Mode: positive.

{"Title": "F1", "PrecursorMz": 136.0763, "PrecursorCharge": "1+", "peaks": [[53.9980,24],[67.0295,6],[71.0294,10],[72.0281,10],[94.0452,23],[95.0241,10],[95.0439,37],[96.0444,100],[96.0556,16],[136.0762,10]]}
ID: Ion formula C8H10NO+; adduct and structure open. RT = 358 s.
Peak assignments: 136.0762: precursor; 96.0444: C5H6NO+ loss of C3H4; 53.9980: C2NO+ loss of C6H10

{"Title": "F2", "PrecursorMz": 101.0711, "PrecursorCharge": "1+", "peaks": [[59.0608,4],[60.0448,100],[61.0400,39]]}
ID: Ion formula C4H9N2O+; adduct and structure open. RT = 378 s.
Peak assignments: 60.0448: C2H6NO+ loss of C2H3N; 59.0608: C2H7N2+ loss of C2H2O

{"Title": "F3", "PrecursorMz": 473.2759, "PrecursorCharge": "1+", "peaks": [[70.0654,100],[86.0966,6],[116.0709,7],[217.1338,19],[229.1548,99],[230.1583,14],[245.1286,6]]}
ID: Ion formula C25H37N4O5+; adduct and structure open. RT = 287 s.
Peak assignments: 245.1286: C14H17N2O2+; 229.1548: C11H21N2O3+; 217.1338: C13H17N2O+; 116.0709: C5H10NO2+; 86.0966: C5H12N+; 70.0654: C4H8N+

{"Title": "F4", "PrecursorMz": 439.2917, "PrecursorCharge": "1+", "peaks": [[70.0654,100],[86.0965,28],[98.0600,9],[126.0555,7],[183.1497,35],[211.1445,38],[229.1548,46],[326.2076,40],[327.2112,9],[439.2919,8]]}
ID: Ion C22H39N4O5+, likely [M+H]+ of C22H38N4O5; structure open. RT = 251 s.
Chance of each structure for C22H38N4O5 [M+H]+: CC(C)CC(N)C(=O)N1CCCC1C(=O)N1CCCC1C(=O)NC(CC(C)C)C(=O)O 0.04; CCC(C)C(NC(=O)C1CCCN1C(=O)C1CCCN1C(=O)C(N)CC(C)C)C(=O)O (in silico) 0.04; CCC(C)C(N)C(=O)N1CCCC1C(=O)N1CCCC1C(=O)NC(C(=O)O)C(C)CC (in silico) 0.03; CCC(C)C(N)C(=O)N1CCCC1C(=O)N1CCCC1C(=O)NC(CC(C)C)C(=O)O (in silico) 0.03; not listed 0.86
Peak assignments: 439.2919: precursor; 326.2076: C16H28N3O4+; 229.1548: C11H21N2O3+; 211.1445: C11H19N2O2+; 183.1497: C10H19N2O+; 126.0555: C6H8NO2+; 98.0600: C5H8NO+; 86.0965: C5H12N+; 70.0654: C4H8N+

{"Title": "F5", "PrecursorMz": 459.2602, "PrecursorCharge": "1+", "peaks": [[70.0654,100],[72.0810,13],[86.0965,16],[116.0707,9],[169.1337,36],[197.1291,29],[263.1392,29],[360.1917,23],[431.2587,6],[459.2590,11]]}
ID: Ion C24H35N4O5+, likely [M+H]+ of C24H34N4O5; structure open. RT = 251 s.
Chance of each structure for C24H34N4O5 [M+H]+: CC(C)C(N)C(=O)N1CCCC1C(=O)N1CCCC1C(=O)NC(Cc1ccccc1)C(=O)O (in silico) 0.22; not listed 0.78
Peak assignments: 459.2590: precursor; 360.1917: C19H26N3O4+ loss of C5H9NO; 263.1392: C14H19N2O3+; 197.1291: C10H17N2O2+; 169.1337: C9H17N2O+; 116.0707: C5H10NO2+; 86.0965: C5H12N+; 72.0810: C4H10N+; 70.0654: C4H8N+

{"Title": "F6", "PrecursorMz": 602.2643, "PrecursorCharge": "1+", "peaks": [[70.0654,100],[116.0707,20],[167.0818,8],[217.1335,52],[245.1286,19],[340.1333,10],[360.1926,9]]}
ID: Ion C29H40N5O7S+, likely [M+H]+ of C29H39N5O7S; structure open. RT = 322 s.
Chance of each structure for C29H39N5O7S [M+H]+: CSCCC(NC(=O)C1CCC(=O)N1)C(=O)N1CCCC1C(=O)NC(Cc1ccccc1)C(=O)N1CCCC1C(=O)O (in silico) 0.21; not listed 0.79
Peak assignments: 340.1333: C15H22N3O4S+; 245.1286: C14H17N2O2+; 217.1335: C13H17N2O+; 167.0818: C8H11N2O2+; 116.0707: C5H10NO2+; 70.0654: C4H8N+

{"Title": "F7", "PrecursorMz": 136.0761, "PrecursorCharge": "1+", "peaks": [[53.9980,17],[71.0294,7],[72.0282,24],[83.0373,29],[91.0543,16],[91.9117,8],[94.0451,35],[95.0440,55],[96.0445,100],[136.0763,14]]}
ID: Ion formula C8H10NO+; adduct and structure open. RT = 332 s.
Peak assignments: 136.0763: precursor; 96.0445: C5H6NO+ loss of C3H4; 91.0543: C7H7+ loss of CH3NO; 53.9980: C2NO+ loss of C6H10

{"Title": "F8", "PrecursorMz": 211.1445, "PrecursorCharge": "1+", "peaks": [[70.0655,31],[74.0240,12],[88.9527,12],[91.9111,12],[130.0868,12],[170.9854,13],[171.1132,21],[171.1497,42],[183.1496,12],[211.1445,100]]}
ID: Ion formula C11H19N2O2+; adduct and structure open. RT = 354 s.
Chance of each structure for C11H18N2O2 [M+H]+: Cyclo(proline-leucine), CC(C)CC1NC(=O)C2CCCN2C1=O 0.10; not listed 0.90
Peak assignments: 211.1445: precursor; 183.1496: C10H19N2O+ loss of CO; 171.1132: C8H15N2O2+ loss of C3H4; 130.0868: C6H12NO2+ loss of C5H7N; 74.0240: C2H4NO2+; 70.0655: C4H8N+

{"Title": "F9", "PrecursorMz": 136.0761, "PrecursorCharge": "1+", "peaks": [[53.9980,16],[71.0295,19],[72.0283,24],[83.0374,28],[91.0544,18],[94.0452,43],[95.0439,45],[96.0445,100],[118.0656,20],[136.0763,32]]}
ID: Ion formula C8H10NO+; adduct and structure open. RT = 296 s.
Peak assignments: 136.0763: precursor; 118.0656: C8H8N+ loss of H2O; 96.0445: C5H6NO+ loss of C3H4; 91.0544: C7H7+ loss of CH3NO; 53.9980: C2NO+ loss of C6H10

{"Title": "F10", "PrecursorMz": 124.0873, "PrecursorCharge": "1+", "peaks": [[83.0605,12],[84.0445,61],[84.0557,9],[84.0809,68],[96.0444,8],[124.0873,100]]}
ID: Ion C6H10N3+, likely [M+H]+ of C6H9N3; structure open. RT = 380 s.
Chance of each structure for C6H9N3 [M+H]+: 2-amino-4,6-dimethylpyrimidine, Cc1cc(C)nc(N)n1 0.44; 2,5-dimethylpyrimidin-4-amine, Cc1ncc(C)c(N)n1 0.07; not listed 0.49
Peak assignments: 124.0873: precursor; 84.0809: C5H10N+ loss of CN2; 84.0557: C3H6N3+ loss of C3H4; 83.0605: C4H7N2+ loss of C2H3N

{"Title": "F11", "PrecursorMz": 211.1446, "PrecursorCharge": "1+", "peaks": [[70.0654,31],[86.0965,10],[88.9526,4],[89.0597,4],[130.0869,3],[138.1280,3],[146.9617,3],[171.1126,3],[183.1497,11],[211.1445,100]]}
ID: Level 3: C11H18N2O2 | [M+H]+ | Cyclo(proline-leucine) or isomer | C1(=O)NC(CC(C)C)C(=O)N2CCCC12. RT = 269 s.
Peak assignments: 211.1445: precursor; 183.1497: C10H19N2O+ loss of CO; 138.1280: C9H16N+ loss of C2H3NO2; 86.0965: C5H12N+; 70.0654: C4H8N+

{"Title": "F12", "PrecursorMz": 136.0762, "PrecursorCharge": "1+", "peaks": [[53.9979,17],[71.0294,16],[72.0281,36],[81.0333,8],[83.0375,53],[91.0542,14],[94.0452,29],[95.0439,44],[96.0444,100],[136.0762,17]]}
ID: Ion formula C8H10NO+; adduct and structure open. RT = 322 s.
Peak assignments: 136.0762: precursor; 96.0444: C5H6NO+ loss of C3H4; 91.0542: C7H7+ loss of CH3NO; 81.0333: C5H5O+ loss of C3H5N; 53.9979: C2NO+ loss of C6H10

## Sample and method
Species: Staphylococcus aureus
Acquired on: Q Exactive
Preparation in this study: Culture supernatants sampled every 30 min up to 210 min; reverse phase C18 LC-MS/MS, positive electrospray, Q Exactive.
This injection: medium: RPMI + 10% LB; method: C18 reverse phase, positive mode, Q Exactive; material: culture supernatant; time: 210 min
Dataset: U01 ReDU-MS2 Staphylococcus Aureus USA300 Orbitrap Tandem MS
